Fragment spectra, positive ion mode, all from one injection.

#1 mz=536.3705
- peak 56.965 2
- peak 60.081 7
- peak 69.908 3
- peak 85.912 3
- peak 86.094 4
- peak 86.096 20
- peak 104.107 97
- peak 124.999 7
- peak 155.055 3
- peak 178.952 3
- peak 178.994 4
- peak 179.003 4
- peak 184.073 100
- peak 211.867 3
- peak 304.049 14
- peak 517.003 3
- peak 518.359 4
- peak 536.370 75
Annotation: lysophosphatidylcholine; LPC 19:1; C27H54NO7P; [M+H]+. Eluted at 1044 s.
Peak assignments: 60.081 = C3H10N+; 86.096 = C5H12N+; 104.107 = C5H14NO+; 124.999 = C2H6O4P+; 184.073 = C5H15NO4P+; 536.370 = C27H55NO7P+ precursor

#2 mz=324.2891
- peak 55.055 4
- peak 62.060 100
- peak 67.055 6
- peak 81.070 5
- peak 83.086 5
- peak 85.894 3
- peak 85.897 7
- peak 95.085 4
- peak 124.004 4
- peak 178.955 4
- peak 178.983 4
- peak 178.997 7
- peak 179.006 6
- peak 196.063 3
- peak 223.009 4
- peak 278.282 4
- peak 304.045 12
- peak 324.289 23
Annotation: Fragments are those of a N-acylethanolamine. Mass fits NAE 18:2, C20H37NO2, as [M+H]+. Eluted at 1047 s.
Peak assignments: 55.055 = C4H7+; 62.060 = C2H8NO+; 67.055 = C5H7+; 81.070 = C6H9+; 83.086 = C6H11+; 95.085 = C7H11+; 324.289 = C20H38NO2+ precursor

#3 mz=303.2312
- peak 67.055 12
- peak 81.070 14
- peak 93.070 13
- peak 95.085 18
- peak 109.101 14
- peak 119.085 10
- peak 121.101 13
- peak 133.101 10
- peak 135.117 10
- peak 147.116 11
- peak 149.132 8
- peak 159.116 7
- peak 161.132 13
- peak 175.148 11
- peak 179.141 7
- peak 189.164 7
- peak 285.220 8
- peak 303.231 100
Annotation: Composition C20H31O2+; not identified further. Eluted at 1044 s.
Peak assignments: 67.055 = C5H7+; 81.070 = C6H9+; 93.070 = C7H9+; 95.085 = C7H11+; 109.101 = C8H13+; 119.085 = C9H11+; 121.101 = C9H13+; 133.101 = C10H13+; 135.117 = C10H15+; 147.116 = C11H15+; 149.132 = C11H17+; 159.116 = C12H15+; 161.132 = C12H17+; 175.148 = C13H19+; 189.164 = C14H21+; 285.220 = C20H29O+ loss of H2O; 303.231 = C20H31O2+ precursor

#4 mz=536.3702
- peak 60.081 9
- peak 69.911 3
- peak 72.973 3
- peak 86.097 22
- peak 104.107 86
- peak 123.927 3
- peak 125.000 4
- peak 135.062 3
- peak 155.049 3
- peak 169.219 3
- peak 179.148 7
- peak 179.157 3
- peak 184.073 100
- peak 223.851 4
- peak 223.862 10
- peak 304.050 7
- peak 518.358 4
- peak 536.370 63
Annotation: [M+H]+ of LPC 19:1, C27H54NO7P (rule-based lipid annotation). Eluted at 1046 s.
Peak assignments: 60.081 = C3H10N+; 86.097 = C5H12N+; 104.107 = C5H14NO+; 184.073 = C5H15NO4P+; 536.370 = C27H55NO7P+ precursor

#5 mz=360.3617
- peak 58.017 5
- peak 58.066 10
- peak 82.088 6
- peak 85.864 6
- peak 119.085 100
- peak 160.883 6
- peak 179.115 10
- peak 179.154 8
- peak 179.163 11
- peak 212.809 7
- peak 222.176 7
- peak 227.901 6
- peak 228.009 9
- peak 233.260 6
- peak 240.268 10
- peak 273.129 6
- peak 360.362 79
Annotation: Composition C25H46N+; not identified further. Eluted at 1039 s.
Peak assignments: 58.066 = C3H8N+; 119.085 = C9H11+; 240.268 = C16H34N+; 360.362 = C25H46N+ precursor

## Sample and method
Study design: Untargeted comparative metabolomics of C. elegans wild type and hacl-1 alpha-oxidation mutants, including citronellic acid supplementation and cyclopropane-lipid-deficient bacterial diet. These runs are pooled samples used for MS/MS acquisition.
Run details: method: positive ionization, MS/MS, C18 HPLC-HRMS; run type: pooled QC
Dataset: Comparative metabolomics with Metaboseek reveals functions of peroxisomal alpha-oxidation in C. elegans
Keywords: metabolomics, C. elegans, alpha-oxidation, beta-oxidation, peroxisome, comparative
